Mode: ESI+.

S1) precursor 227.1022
Short (0-10%) | 41.037, 47.958, 69.033 [C4H5O+], 69.072, 101.017, 111.054 [C5H7N2O+], 125.070
Medium (10-30%) | 56.049 [C3H6N+], 84.044 [C4H6NO+]
Tall (30-100%) | 70.065 [C4H8N+]
Annotation: C10H15N2O4+; most likely C10H14N2O4 as [M+H]+. No structure assigned. Class: Carboxylic acids and derivatives. It comes off at 2.5 min.
Ranked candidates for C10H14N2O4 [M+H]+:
- Cyclo(Pro-Glu), O=C(O)CCC1NC(=O)C2CCCN2C1=O: 42%
- something else: 58%

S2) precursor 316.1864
Short (0-10%) | 89.106 [C4H13N2+], 173.131 [C13H17+], 183.112 [C9H15N2O2+], 200.091 [C9H14NO4+], 296.100, 298.174, 300.163
Medium (10-30%) | 72.081 [C4H10N+], 299.160 [C14H23N2O5+]
Tall (30-100%) | 316.187 [C14H26N3O5+ precursor]
Annotation: C14H26N3O5+; most likely C14H25N3O5 as [M+H]+. No structure assigned. Class: Carboxylic acids and derivatives. It comes off at 2.6 min.
Ranked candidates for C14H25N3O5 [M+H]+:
- CC(C)CC(NC(=O)C1OC1C(=O)O)C(=O)NCCCCN: 37%
- CCC(C)C(NC(=O)C1OC1C(=O)O)C(=O)NCCCCN: 11%
- something else: 52%

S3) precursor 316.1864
Short (0-10%) | 43.017 [C2H3O+], 86.096 [C5H12N+], 132.028 [C4H6NO4+], 144.028 [C5H6NO4+]
Medium (10-30%) | 41.038 [C3H5+], 71.013 [C3H3O2+], 84.081 [C5H10N+], 89.023 [C3H5O3+]
Tall (30-100%) | 69.070 [C5H9+], 72.081 [C4H10N+]
Annotation: Level 3: related to the [M+H]+ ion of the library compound, CC(C)CCNC(=O)C(CC(C)C)NC(=O)C1OC1C(=O)O, with +N -CH (+0.9952 Da). So [M+H]+ of C14H25N3O5. Treat the relationship as a lead only. It comes off at 2.6 min.

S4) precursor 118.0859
Medium (10-30%) | 45.978, 56.050 [C3H6N+], 62.982, 63.023, 72.080 [C4H10N+]
Tall (30-100%) | 58.064 [C3H8N+]
Annotation: Composition C5H12NO2+; not identified further. Class: Carboxylic acids and derivatives. May be an in-source fragment. It comes off at 2.6 min.

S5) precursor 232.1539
Short (0-10%) | 71.049 [C4H7O+], 72.081 [C4H10N+], 85.076, 129.055 [C6H9O3+], 144.031, 173.059
Medium (10-30%) | 173.081 [C8H13O4+]
Tall (30-100%) | 85.029 [C4H5O2+], 232.153 [C11H22NO4+ precursor]
Annotation: Composition C11H22NO4+; not identified further. Class: Fatty Acyls. It comes off at 2.8 min.

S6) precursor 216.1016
Short (0-10%) | 159.067, 198.075
Medium (10-30%) | 130.064 [C9H8N+]
Tall (30-100%) | 158.060 [C10H8NO+], 216.102 [C13H14NO2+ precursor]
Annotation: C13H14NO2+; most likely C13H13NO2 as [M+H]+. No structure assigned. It comes off at 2.8 min.

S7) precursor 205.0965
Short (0-10%) | 115.053 [C9H7+], 142.064 [C10H8N+]
Medium (10-30%) | 143.072 [C10H9N+•], 159.091 [C10H11N2+ tryptophan immonium], 170.061, 188.070 [C11H10NO2+]
Tall (30-100%) | 118.065 [C8H8N+ (piece *c1c[nH]c2ccccc12)], 132.081 [C9H10N+ (piece *Cc1c[nH]c2ccccc12)], 144.080 [C10H10N+], 146.060 [C9H8NO+]
Annotation: Level 2: Tryptophan | C11H12N2O2 | [M+H]+ | NC(Cc1c[nH]c2ccccc12)C(=O)O. Belongs to Indoles and derivatives. It comes off at 2.8 min.

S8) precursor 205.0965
Short (0-10%) | 74.024 [C2H4NO2+], 79.054 [C6H7+]
Medium (10-30%) | 116.062 [C9H8+•], 130.065 [C9H8N+], 142.064 [C10H8N+], 143.073 [C10H9N+•]
Tall (30-100%) | 91.055 [C7H7+], 115.054 [C9H7+], 117.058 [C8H7N+•], 118.065 [C8H8N+]
Annotation: C11H13N2O2+; most likely C11H12N2O2 as [M+H]+. No structure assigned. It comes off at 2.8 min.
Ranked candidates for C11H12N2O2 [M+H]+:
- Tryptophan, NC(Cc1c[nH]c2ccccc12)C(=O)O: 30%
- something else: 70%

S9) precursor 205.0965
Short (0-10%) | 117.056, 117.068, 159.091 [C10H11N2+ tryptophan immonium], 170.060 [C11H8NO+]
Medium (10-30%) | 132.080 [C9H10N+ (piece *Cc1c[nH]c2ccccc12)], 142.065 [C10H8N+], 188.070 [C11H10NO2+]
Tall (30-100%) | 118.065 [C8H8N+ (piece *c1c[nH]c2ccccc12)], 144.080 [C10H10N+], 146.060 [C9H8NO+]
Annotation: [M+H]+ of Tryptophan (C11H12N2O2); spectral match. NC(Cc1c[nH]c2ccccc12)C(=O)O. Compound class: Organoheterocyclic compounds / Indoles and derivatives. It comes off at 2.8 min.

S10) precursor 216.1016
Short (0-10%) | 43.017, 71.068, 103.054 [C8H7+], 129.056, 159.070
Medium (10-30%) | 77.038 [C6H5+], 158.059 [C10H8NO+]
Tall (30-100%) | 130.065 [C9H8N+]
Annotation: Best ion formula, uncertain: C13H14NO2+. It comes off at 2.8 min.

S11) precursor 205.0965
Short (0-10%) | 91.055 [C7H7+], 115.053 [C9H7+], 143.073, 159.091 [C10H11N2+ tryptophan immonium], 170.060 [C11H8NO+], 188.070 [C11H10NO2+]
Medium (10-30%) | 132.081 [C9H10N+ (piece *Cc1c[nH]c2ccccc12)], 144.081 [C10H10N+]
Tall (30-100%) | 118.065 [C8H8N+ (piece *c1c[nH]c2ccccc12)], 146.060 [C9H8NO+]
Annotation: Neutral formula C11H12N2O2 ([M+H]+); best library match Tryptophan, SMILES c1[nH]c2ccccc2c1CC(N)C(=O)O. (Indoles and derivatives). It comes off at 2.8 min.

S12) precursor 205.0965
Medium (10-30%) | 77.037, 127.053 [C10H7+], 130.065 [C9H8N+ indolylmethyl (quinolinium)], 132.079, 142.066, 143.072 [C10H9N+•]
Tall (30-100%) | 91.054 [C7H7+], 115.054 [C9H7+], 117.057 [C8H7N+•], 118.064 [C8H8N+ (piece *c1c[nH]c2ccccc12)]
Annotation: Level 2: Tryptophan | C11H12N2O2 | [M+H]+ | NC(Cc1c[nH]c2ccccc12)C(=O)O. (Organoheterocyclic compounds / Indoles and derivatives). It comes off at 2.8 min.

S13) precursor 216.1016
Short (0-10%) | 96.961, 144.961, 169.059, 170.128, 198.931
Medium (10-30%) | 159.067 [C10H9NO+•], 170.063
Tall (30-100%) | 130.066 [C9H8N+], 158.059 [C10H8NO+], 216.102 [C13H14NO2+ precursor]
Annotation: C13H14NO2+; most likely C13H13NO2 as [M+H]+. No structure assigned. It comes off at 2.8 min.

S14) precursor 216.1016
Short (0-10%) | 83.050 [C5H7O+], 93.050, 146.094, 169.060, 188.861
Medium (10-30%) | 130.065 [C9H8N+], 159.068 [C10H9NO+•]
Tall (30-100%) | 158.060 [C10H8NO+]
Annotation: C13H14NO2+; most likely C13H13NO2 as [M+H]+. No structure assigned. It comes off at 2.8 min.

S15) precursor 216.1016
Short (0-10%) | 57.053, 102.044, 103.054 [C8H7+], 120.081, 126.073, 127.076 [C7H11O2+], 159.068
Medium (10-30%) | 77.037, 158.059 [C10H8NO+]
Tall (30-100%) | 130.065 [C9H8N+]
Annotation: Best ion formula, uncertain: C13H14NO2+. It comes off at 2.8 min.

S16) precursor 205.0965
Medium (10-30%) | 91.043, 106.954
Tall (30-100%) | 90.046, 91.054 [C7H7+], 115.054 [C9H7+], 117.058, 117.068, 118.065 [C8H8N+], 130.066 [C9H8N+], 142.065 [C10H8N+]
Annotation: Formula C11H12N2O2, ion [M+H]+. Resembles Tryptophan (NC(Cc1c[nH]c2ccccc12)C(=O)O) but not peak for peak; possibly an isomer. Compound class: Organoheterocyclic compounds / Indoles and derivatives. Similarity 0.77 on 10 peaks. It comes off at 2.9 min.

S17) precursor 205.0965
Medium (10-30%) | 104.959, 106.955
Tall (30-100%) | 46.987, 90.046 [C7H6+•], 91.055 [C7H7+], 115.054 [C9H7+], 118.064 [C8H8N+], 130.065 [C9H8N+], 143.071, 161.070 [C9H9N2O+]
Annotation: C11H13N2O2+; most likely C11H12N2O2 as [M+H]+. No structure assigned. Class: Indoles and derivatives. It comes off at 2.9 min.
Ranked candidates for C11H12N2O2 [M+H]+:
- Tryptophan, NC(Cc1c[nH]c2ccccc12)C(=O)O: 30%
- 2-hydroxy-3-(1H-indol-3-yl)propanamide, NC(=O)C(O)Cc1c[nH]c2ccccc12: 8%
- something else: 62%

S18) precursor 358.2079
Medium (10-30%) | 43.017 [C2H3O+], 70.065 [C4H8N+], 71.012 [C3H3O2+], 86.096 [C5H12N+], 97.076 [C5H9N2+], 114.103 [C5H12N3+], 132.028, 200.090 [C7H12N4O3+•]
Tall (30-100%) | 69.069 [C5H9+], 72.081 [C4H10N+]
Annotation: Level 2: 3-[[(2S)-1-(4-carbamimidamidobutylamino)-4-methyl-1-oxopentan-2-yl]carbamoyl]oxirane-2-carboxylic acid | C15H27N5O5 | [M+H]+ | CC(C)CC(NC(=O)C1OC1C(=O)O)C(=O)NCCCCN=C(N)N Stereochemistry is not determined. (Organoheterocyclic compounds > Epoxides). It comes off at 2.9 min.

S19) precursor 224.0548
Short (0-10%) | 70.065
Medium (10-30%) | 136.037, 141.957
Tall (30-100%) | 43.018 [C2H3O+], 93.072, 97.969, 120.043, 138.054 [C7H8NO2+], 146.023, 164.033 [C8H6NO3+]
Annotation: C10H10NO5+; most likely C10H9NO5 as [M+H]+. No structure assigned. Class: Benzene and substituted derivatives. It comes off at 3.0 min.
Ranked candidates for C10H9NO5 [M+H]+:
- 3-[(2-carboxyacetyl)amino]benzoic acid, O=C(O)CC(=O)Nc1cccc(C(=O)O)c1: 21%
- 2-(2-carboxyacetamido)benzoic acid, O=C(O)CC(=O)Nc1ccccc1C(=O)O: 5%
- 4-[(2-carboxyacetyl)amino]benzoic acid, O=C(O)CC(=O)Nc1ccc(C(=O)O)cc1: 4%
- something else: 70%

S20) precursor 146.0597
Short (0-10%) | 42.032, 62.981, 77.038 [C6H5+], 104.049 [C7H6N+], 117.055, 120.055, 128.050 [C9H6N+]
Medium (10-30%) | 91.054 [C7H7+], 118.065 [C8H8N+]
Tall (30-100%) | 146.060 [C9H8NO+ precursor]
Annotation: Level 3: C9H7NO | [M+H]+ | 4-Hydroxyquinoline or isomer | O=c1cc[nH]c2ccccc12. (Organoheterocyclic compounds > Quinolines and derivatives). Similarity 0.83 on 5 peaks. It comes off at 3.1 min.

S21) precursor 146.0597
Medium (10-30%) | 42.033 [C2H4N+], 62.981, 64.031 [C5H4+•], 90.045 [C7H6+•], 101.038 [C8H5+], 117.056 [C8H7N+•]
Tall (30-100%) | 51.023 [C4H3+], 65.038 [C5H5+], 77.038 [C6H5+], 91.054 [C7H7+]
Annotation: Composition C9H8NO+; not identified further. Class: Quinolines and derivatives. It comes off at 3.1 min.

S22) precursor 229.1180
Short (0-10%) | 96.081 [C6H10N+]
Medium (10-30%) | 53.939, 69.069 [C5H9+], 102.037, 136.016, 169.098
Tall (30-100%) | 85.040 [C3H5N2O+], 113.033, 113.107 [C6H13N2+], 141.102 [C7H13N2O+]
Annotation: C10H17N2O4+; most likely C10H16N2O4 as [M+H]+. No structure assigned. Class: Carboxylic acids and derivatives. It comes off at 3.1 min.
Ranked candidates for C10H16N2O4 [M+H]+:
- 2-(5-butan-2-yl-3,6-dioxopiperazin-2-yl)acetic acid, CCC(C)C1NC(=O)C(CC(=O)O)NC1=O (in silico): 10%
- CC(C)CC1NC(=O)C(CC(=O)O)NC1=O: 9%
- something else: 81%

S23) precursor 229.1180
Medium (10-30%) | 41.038 [C3H5+], 56.942, 57.069 [C4H9+], 98.049, 113.107 [C6H13N2+], 145.074
Tall (30-100%) | 44.050 [C2H6N+], 57.045 [C2H5N2+], 69.071, 85.040 [C3H5N2O+]
Annotation: C10H17N2O4+; most likely C10H16N2O4 as [M+H]+. No structure assigned. Class: Carboxylic acids and derivatives. It comes off at 3.1 min.
Ranked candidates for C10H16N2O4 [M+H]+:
- CC(C)CC1NC(=O)C(CC(=O)O)NC1=O: 14%
- something else: 86%

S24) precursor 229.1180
Short (0-10%) | 113.034 [C4H5N2O2+], 123.092 [C7H11N2+], 155.117 [C8H15N2O+]
Medium (10-30%) | 88.038, 113.109, 154.085 [C8H12NO2+], 169.097 [C8H13N2O2+], 229.118 [C10H17N2O4+ precursor]
Tall (30-100%) | 141.102 [C7H13N2O+], 211.108 [C10H15N2O3+]
Annotation: C10H17N2O4+; most likely C10H16N2O4 as [M+H]+. No structure assigned. Class: Carboxylic acids and derivatives. It comes off at 3.1 min.
Ranked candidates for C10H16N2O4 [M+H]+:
- CC(C)CC1NC(=O)C(CC(=O)O)NC1=O: 17%
- 2-(5-butan-2-yl-3,6-dioxopiperazin-2-yl)acetic acid, CCC(C)C1NC(=O)C(CC(=O)O)NC1=O (in silico): 4%
- something else: 79%

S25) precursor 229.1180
Medium (10-30%) | 47.959, 57.044 [C2H5N2+], 69.070 [C5H9+], 116.071 [C5H10NO2+], 138.092 [C8H12NO+], 211.109
Tall (30-100%) | 85.039 [C3H5N2O+], 113.034 [C4H5N2O2+], 113.107 [C6H13N2+], 141.102 [C7H13N2O+]
Annotation: C10H17N2O4+; most likely C10H16N2O4 as [M+H]+. No structure assigned. Class: Carboxylic acids and derivatives. It comes off at 3.1 min.
Ranked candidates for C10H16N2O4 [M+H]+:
- 2-(5-butan-2-yl-3,6-dioxopiperazin-2-yl)acetic acid, CCC(C)C1NC(=O)C(CC(=O)O)NC1=O (in silico): 10%
- CC(C)CC1NC(=O)C(CC(=O)O)NC1=O: 9%
- something else: 81%

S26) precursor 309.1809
Short (0-10%) | 60.081 [C3H10N+], 103.054, 120.081, 149.059, 154.073, 186.093, 205.104
Medium (10-30%) | 131.049 [C9H7O+]
Tall (30-100%) | 204.102 [C12H14NO2+], 250.107 [C13H16NO4+]
Annotation: C16H25N2O4+; most likely C16H25N2O4 as [M]+. No structure assigned. It comes off at 3.2 min.
Ranked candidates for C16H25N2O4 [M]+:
- C[N+](C)(C)CC(O)CC(=O)NC(Cc1ccccc1)C(=O)O (in silico): 21%
- something else: 79%

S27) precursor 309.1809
Short (0-10%) | 60.081 [C3H10N+], 103.054, 107.049, 120.081, 149.058, 309.182 [C16H25N2O4+ precursor]
Medium (10-30%) | 131.049 [C9H7O+]
Tall (30-100%) | 204.102 [C12H14NO2+], 250.107 [C13H16NO4+]
Annotation: C16H25N2O4+; most likely C16H25N2O4 as [M]+. No structure assigned. It comes off at 3.2 min.
Ranked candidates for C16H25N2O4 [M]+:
- C[N+](C)(C)CC(O)CC(=O)NC(Cc1ccccc1)C(=O)O (in silico): 21%
- something else: 79%

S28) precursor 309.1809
Short (0-10%) | 60.080, 131.049 [C9H7O+]
Medium (10-30%) | 204.102 [C12H14NO2+]
Tall (30-100%) | 250.108 [C13H16NO4+], 309.181 [C16H25N2O4+ precursor]
Annotation: C16H25N2O4+; most likely C16H25N2O4 as [M]+. No structure assigned. It comes off at 3.3 min.
Ranked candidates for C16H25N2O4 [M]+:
- C[N+](C)(C)CC(O)CC(=O)NC(Cc1ccccc1)C(=O)O (in silico): 21%
- something else: 79%

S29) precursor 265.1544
Short (0-10%) | 58.065 [C3H8N+], 59.073, 72.080, 117.071, 118.064 [C8H8N+], 132.081 [C9H10N+], 162.091
Medium (10-30%) | 60.081 [C3H10N+]
Tall (30-100%) | 219.150 [C13H19N2O+], 265.155 [C14H21N2O3+ precursor]
Annotation: Best ion formula, uncertain: C14H21N2O3+. Class: Carboxylic acids and derivatives. It comes off at 3.3 min.
Ranked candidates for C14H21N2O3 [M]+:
- C[N+](C)(C)CC(=O)NC(Cc1ccccc1)C(=O)O (in silico): 22%
- something else: 78%

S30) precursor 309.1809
Short (0-10%) | 43.017 [C2H3O+], 60.080 [C3H10N+], 102.090, 103.053, 107.048, 120.081 [C8H10N+], 149.061
Medium (10-30%) | 131.050 [C9H7O+]
Tall (30-100%) | 204.102 [C12H14NO2+], 250.108
Annotation: C16H25N2O4+; most likely C16H25N2O4 as [M]+. No structure assigned. It comes off at 3.3 min.
Ranked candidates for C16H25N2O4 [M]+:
- C[N+](C)(C)CC(O)CC(=O)NC(Cc1ccccc1)C(=O)O (in silico): 21%
- something else: 79%

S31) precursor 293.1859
Short (0-10%) | 107.049 [C7H7O+], 120.080, 131.049 [C9H7O+], 146.060 [C9H8NO+], 235.115
Medium (10-30%) | 103.054 [C8H7+]
Tall (30-100%) | 188.107 [C12H14NO+], 234.112 [C13H16NO3+]
Annotation: C16H25N2O3+; most likely C16H25N2O3 as [M]+. No structure assigned. Class: Carboxylic acids and derivatives. It comes off at 3.4 min.
Ranked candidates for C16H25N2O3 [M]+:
- C[N+](C)(C)CCCC(=O)NC(Cc1ccccc1)C(=O)O (in silico): 22%
- something else: 78%

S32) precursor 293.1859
Short (0-10%) | 79.054, 103.054 [C8H7+], 107.049 [C7H7O+], 234.189
Medium (10-30%) | 131.049 [C9H7O+]
Tall (30-100%) | 188.107 [C12H14NO+], 234.113 [C13H16NO3+]
Annotation: C16H25N2O3+; most likely C16H25N2O3 as [M]+. No structure assigned. Class: Carboxylic acids and derivatives. It comes off at 3.4 min.
Ranked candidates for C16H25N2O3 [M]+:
- C[N+](C)(C)CCCC(=O)NC(Cc1ccccc1)C(=O)O (in silico): 22%
- something else: 78%

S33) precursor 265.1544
Short (0-10%) | 118.065 [C8H8N+], 120.082, 132.081 [C9H10N+], 150.981, 152.921
Medium (10-30%) | 59.073, 60.081 [C3H10N+], 72.081 [C4H10N+]
Tall (30-100%) | 219.150 [C13H19N2O+], 265.154 [C14H21N2O3+ precursor]
Annotation: Best ion formula, uncertain: C14H21N2O3+. Class: Carboxylic acids and derivatives. It comes off at 3.4 min.
Ranked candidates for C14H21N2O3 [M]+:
- C[N+](C)(C)CC(=O)NC(Cc1ccccc1)C(=O)O (in silico): 22%
- something else: 78%

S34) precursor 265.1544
Medium (10-30%) | 72.080 [C4H10N+], 91.054 [C7H7+], 117.068, 132.081 [C9H10N+], 219.150
Tall (30-100%) | 55.054 [C4H7+], 58.065 [C3H8N+], 59.073, 115.054 [C9H7+], 118.065 [C8H8N+]
Annotation: Composition C14H21N2O3+; not identified further. It comes off at 3.4 min.
Ranked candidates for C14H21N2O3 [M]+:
- C[N+](C)(C)CC(=O)NC(Cc1ccccc1)C(=O)O (in silico): 22%
- something else: 78%

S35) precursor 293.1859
Short (0-10%) | 103.055 [C8H7+], 107.049, 170.096
Medium (10-30%) | 131.049 [C9H7O+]
Tall (30-100%) | 188.107 [C12H14NO+], 234.113 [C13H16NO3+]
Annotation: C16H25N2O3+; most likely C16H25N2O3 as [M]+. No structure assigned. Class: Carboxylic acids and derivatives. It comes off at 3.4 min.
Ranked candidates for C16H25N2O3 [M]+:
- C[N+](C)(C)CCCC(=O)NC(Cc1ccccc1)C(=O)O (in silico): 22%
- something else: 78%

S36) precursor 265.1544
Short (0-10%) | 59.072, 120.081 [C8H10N+], 152.924
Medium (10-30%) | 58.065 [C3H8N+], 118.064 [C8H8N+], 132.080 [C9H10N+], 220.154
Tall (30-100%) | 72.081 [C4H10N+], 219.149 [C13H19N2O+], 265.155 [C14H21N2O3+ precursor]
Annotation: Best ion formula, uncertain: C14H21N2O3+. Class: Carboxylic acids and derivatives. It comes off at 3.4 min.
Ranked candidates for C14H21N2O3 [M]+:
- C[N+](C)(C)CC(=O)NC(Cc1ccccc1)C(=O)O (in silico): 22%
- something else: 78%

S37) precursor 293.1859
Short (0-10%) | 60.081, 69.070, 107.051, 109.100, 149.058, 170.096, 201.886
Medium (10-30%) | 131.049 [C9H7O+]
Tall (30-100%) | 188.107 [C12H14NO+], 234.113 [C13H16NO3+]
Annotation: C16H25N2O3+; most likely C16H25N2O3 as [M]+. No structure assigned. It comes off at 3.5 min.
Ranked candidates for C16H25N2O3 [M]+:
- C[N+](C)(C)CCCC(=O)NC(Cc1ccccc1)C(=O)O (in silico): 22%
- something else: 78%

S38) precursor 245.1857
Short (0-10%) | 41.039 [C3H5+], 43.017, 56.048
Medium (10-30%) | 69.070 [C5H9+], 86.096 [C5H12N+], 91.054, 209.871
Tall (30-100%) | 43.054 [C3H7+], 44.050 [C2H6N+]
Annotation: Leucylleucine, C12H24N2O3, [M+H]+, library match (level 2). SMILES CC(C)CC(N)C(O)=NC(CC(C)C)C(=O)O Regioisomers cannot be ruled out by MS2. (Organic acids and derivatives / Carboxylic acids and derivatives). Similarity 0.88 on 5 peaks. It comes off at 3.5 min.

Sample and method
Organism or sample type: Aspergillus section Flavi
Instrument: Agilent Quadrupole Time-of-Flight LC/MS
Preparation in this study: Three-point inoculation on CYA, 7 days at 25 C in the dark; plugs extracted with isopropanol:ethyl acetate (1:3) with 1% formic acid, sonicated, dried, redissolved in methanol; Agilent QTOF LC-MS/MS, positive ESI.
Sample: medium: Czapek yeast agar (CYA); extract: isopropanol:ethyl acetate (1:3) with 1% formic acid; material: agar culture plugs; time: 7 days
Title: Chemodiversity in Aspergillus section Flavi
